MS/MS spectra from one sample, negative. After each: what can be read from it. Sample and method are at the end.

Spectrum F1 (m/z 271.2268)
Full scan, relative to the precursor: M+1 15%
strong (>30%): 225.222 [C15H29O-] 271.227 [precursor]
weak (<5%): 59.014 223.207 224.209 226.225 253.216
Annotation?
The ion is C16H31O3-. Likely class: Fatty Acyls. Confidence 1.00. Retention time: 5.2 min. Collision energy 30.

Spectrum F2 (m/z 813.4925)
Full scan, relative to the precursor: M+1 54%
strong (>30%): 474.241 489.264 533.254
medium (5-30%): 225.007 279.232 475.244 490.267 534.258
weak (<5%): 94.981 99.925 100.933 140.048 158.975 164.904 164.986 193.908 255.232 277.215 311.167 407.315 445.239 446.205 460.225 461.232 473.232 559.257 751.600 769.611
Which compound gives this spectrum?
No confident match or formula. Retention time: 5.2 min. Collision energy 30.

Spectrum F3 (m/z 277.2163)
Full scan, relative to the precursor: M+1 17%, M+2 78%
strong (>30%): 277.216 [precursor]
weak (<5%): 59.014 [C2H3O2-] 204.940 233.226 [C17H29-]
Annotation?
The ion is C18H29O2-. May be an in-source fragment. Confidence 1.00. Retention time: 5.2 min. Collision energy 30.

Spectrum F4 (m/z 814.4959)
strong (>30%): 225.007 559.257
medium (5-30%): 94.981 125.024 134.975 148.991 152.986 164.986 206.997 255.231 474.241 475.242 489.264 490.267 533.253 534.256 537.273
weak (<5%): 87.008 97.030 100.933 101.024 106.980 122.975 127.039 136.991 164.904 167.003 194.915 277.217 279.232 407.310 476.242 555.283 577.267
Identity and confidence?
No confident match or formula. Retention time: 5.2 min. Collision energy 30.

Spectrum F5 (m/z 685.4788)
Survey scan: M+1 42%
strong (>30%): 255.232 [C16H31O2-] 279.232 [C18H31O2-]
medium (5-30%): 110.985 [CH4O4P-] 280.235 281.248 [C18H33O2-] 449.266 [C22H42O7P-] 685.480 [precursor]
weak (<5%): 78.959 167.011 [C4H8O5P-] 253.216 256.236 278.220 282.251 423.250 [C20H40O7P-] 450.269
What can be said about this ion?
Ion C38H70O8P-, likely [M-H]- of C38H71O8P; structure open. Likely class: Glycerophospholipids. Confidence 1.00. Retention time: 5.2 min. Collision energy 30.
Structure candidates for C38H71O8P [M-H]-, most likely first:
- CCCCCC=CCC=CCCCCCCCC(=O)OCC(COP(=O)(O)OC)OC(=O)CCCCCCCCCCCCCCC (in silico) 13%
- CCCCCCC=CCCCCCCCC(=O)OCC(COP(=O)(O)OC)OC(=O)CCCCCCCC=CCCCCCCCC 11%
- CCCCCCCC=CCCCCCCCC(=O)OCC(COP(=O)(O)OC)OC(=O)CCCCCCCC=CCCCCCCC 4%
- not listed 72%

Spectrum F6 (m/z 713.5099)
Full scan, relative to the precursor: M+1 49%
strong (>30%): 279.232 [C18H31O2-] 283.263 [C18H35O2-]
medium (5-30%): 110.985 [CH4O4P-] 280.235 281.247 [C18H33O2-] 284.267 713.511 [precursor]
weak (<5%): 78.959 167.011 [C4H8O5P-] 255.232 277.216 278.220 282.251 451.281
What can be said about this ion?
C40H75O8P, seen as [M-H]-: *OCC(COP(=O)(O)OC)O* with * = 2 chains, 36:2 in total. Retention time: 5.2 min. Collision energy 30.

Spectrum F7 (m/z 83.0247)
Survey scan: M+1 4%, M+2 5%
strong (>30%): 83.025 [precursor]
medium (5-30%): 41.014
weak (<5%): 68.001 [C2N2O-•]
Annotation?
Ion C3H3N2O-, likely [M-H]- of C3H4N2O; structure open. Confidence 0.99. Retention time: 5.2 min. Collision energy 30.
Structure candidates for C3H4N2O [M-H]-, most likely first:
- N-cyanoacetamide, CC(=O)NC#N 39%
- not listed 61%

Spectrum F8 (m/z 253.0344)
strong (>30%): 59.014 [C2H3O2-] 87.009 [C3H3O3-] 103.004 [C3H3O4-] 121.029 [C7H5O2-]
medium (5-30%): 105.922 130.999 [C4H3O5-]
What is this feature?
The ion is C11H9O7-. Likely class: Benzene and substituted derivatives. Confidence 1.00. Retention time: 5.3 min. Collision energy 30.

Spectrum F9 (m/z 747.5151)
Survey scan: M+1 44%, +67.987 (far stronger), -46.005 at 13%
strong (>30%): 255.232 [C16H31O2-] 281.248 [C18H33O2-] 747.516 [precursor]
medium (5-30%): 152.995 [C3H6O5P-] 256.236 282.251 283.263 [C18H35O2-] 509.286 [C24H46O9P-] 510.290 511.301 [C24H48O9P-]
weak (<5%): 78.959 83.059 96.960 100.933 171.006 [C3H8O6P-] 227.032 253.216 279.232 417.240 491.276 512.303 639.248
Best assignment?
phosphatidylglycerol (or its isomer BMP); PG 16:0_18:1; C40H77O10P; [M-H]-. Double-bond positions are not determined. Retention time: 5.3 min. Collision energy 30.

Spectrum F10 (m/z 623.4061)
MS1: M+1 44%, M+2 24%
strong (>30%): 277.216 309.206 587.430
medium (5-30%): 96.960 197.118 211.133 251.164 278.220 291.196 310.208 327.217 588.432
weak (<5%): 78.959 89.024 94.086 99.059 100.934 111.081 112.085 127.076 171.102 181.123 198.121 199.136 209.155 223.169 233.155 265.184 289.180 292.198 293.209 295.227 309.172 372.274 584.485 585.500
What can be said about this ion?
No annotation. Retention time: 5.3 min. Collision energy 30.

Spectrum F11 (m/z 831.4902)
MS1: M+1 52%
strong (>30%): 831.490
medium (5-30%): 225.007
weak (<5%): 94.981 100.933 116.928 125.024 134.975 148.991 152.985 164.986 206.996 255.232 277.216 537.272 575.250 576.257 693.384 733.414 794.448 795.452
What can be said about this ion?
Not annotated. Retention time: 5.3 min. Collision energy 30.

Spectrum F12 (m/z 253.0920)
strong (>30%): 59.014 [C2H3O2-] 87.008 [C3H3O3-] 103.003 [C3H3O4-] 121.029 [C7H5O2-]
medium (5-30%): 130.999 [C4H3O5-]
Annotation?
The ion is C9H17O8-. Confidence 0.99. Retention time: 5.3 min. Collision energy 30.

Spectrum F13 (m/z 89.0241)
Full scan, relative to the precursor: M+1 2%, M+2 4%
strong (>30%): 89.024 [precursor]
medium (5-30%): 43.019 [C2H3O-]
weak (<5%): 41.003 [C2HO-] 60.993 [CHO3-] 71.014 [C3H3O2-] 87.009
Which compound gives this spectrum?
The ion is C3H5O3-. May be an in-source fragment. Confidence 1.00. Retention time: 5.3 min. Collision energy 30.

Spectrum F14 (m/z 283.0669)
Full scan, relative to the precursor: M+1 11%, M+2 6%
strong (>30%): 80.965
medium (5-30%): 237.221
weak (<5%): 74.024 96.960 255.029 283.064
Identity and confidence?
No confident match or formula. Retention time: 5.3 min. Collision energy 30.

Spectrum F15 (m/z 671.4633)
strong (>30%): 152.995 [C3H6O5P-] 255.232 [C16H31O2-] 279.232 [C18H31O2-] 391.224 [C19H36O6P-] 671.464 [precursor]
medium (5-30%): 78.959 [O3P-] 96.960 256.236 409.234 [C19H38O7P-] 415.224 [C21H36O6P-]
weak (<5%): 96.969 [H2O4P-] 116.928 134.985 153.999 171.007 257.236 277.216 278.219 280.236 391.160 392.226 410.238 433.226 435.247 533.205 585.288 627.308
Which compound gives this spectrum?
The ion is C37H68O8P-. Likely class: Glycerophospholipids. Confidence 1.00. Retention time: 5.3 min. Collision energy 30.

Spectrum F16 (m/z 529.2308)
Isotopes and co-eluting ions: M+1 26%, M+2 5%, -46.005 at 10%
strong (>30%): 449.274 [C22H41O9-] 529.229 [precursor]
medium (5-30%): 96.960 [HO4S-] 450.277 483.226 [C21H39O10S-]
weak (<5%): 59.014 61.988 100.933 101.024 241.001 257.211 271.227 277.217 279.233 287.223 431.267 467.233 484.229 486.341 493.385 511.216
What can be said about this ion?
The ion is C22H41O12S-. Confidence 0.95. Retention time: 5.3 min. Collision energy 30.

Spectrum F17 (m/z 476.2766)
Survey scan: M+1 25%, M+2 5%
strong (>30%): 78.959 [O3P-] 171.006 [C3H8O6P-] 476.277 [precursor]
medium (5-30%): 152.995 [C3H6O5P-] 402.240 [C20H37NO5P-]
weak (<5%): 52.920 53.032 96.969 [H2O4P-] 214.047 403.241
What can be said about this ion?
The ion is C23H43NO7P-. Likely class: Glycerophospholipids. Confidence 0.97. Retention time: 5.3 min. Collision energy 30.

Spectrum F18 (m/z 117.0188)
strong (>30%): 73.029 [C3H5O2-] 99.925 117.019 [precursor]
medium (5-30%): 99.009 [C4H3O3-]
Which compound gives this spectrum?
Ion C4H5O4-, likely [M-H]- of C4H6O4; structure open. Confidence 0.99. Retention time: 5.3 min. Collision energy 30.
Structure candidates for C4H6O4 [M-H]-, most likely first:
- Succinic acid, O=C(O)CCC(=O)O 38%
- not listed 62%

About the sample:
Species: Medicago sativa (alfalfa silage)
Instrument: Thermo Orbitrap Exploris 120
Study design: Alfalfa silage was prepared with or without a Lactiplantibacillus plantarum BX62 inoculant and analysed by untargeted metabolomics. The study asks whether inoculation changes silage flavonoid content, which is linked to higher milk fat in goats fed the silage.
Preparation in this study: Freeze-dried silage extracted with methanol:acetonitrile:water (2:2:1) with internal standards, sonicated. Kinetex C18 UPLC, Orbitrap Exploris 120, positive and negative ESI, data-dependent MS/MS.
Material: alfalfa silage
Treatment: Lactiplantibacillus plantarum BX62 inoculation
Method: negative mode
This injection: factor: BX62 inoculation
Project: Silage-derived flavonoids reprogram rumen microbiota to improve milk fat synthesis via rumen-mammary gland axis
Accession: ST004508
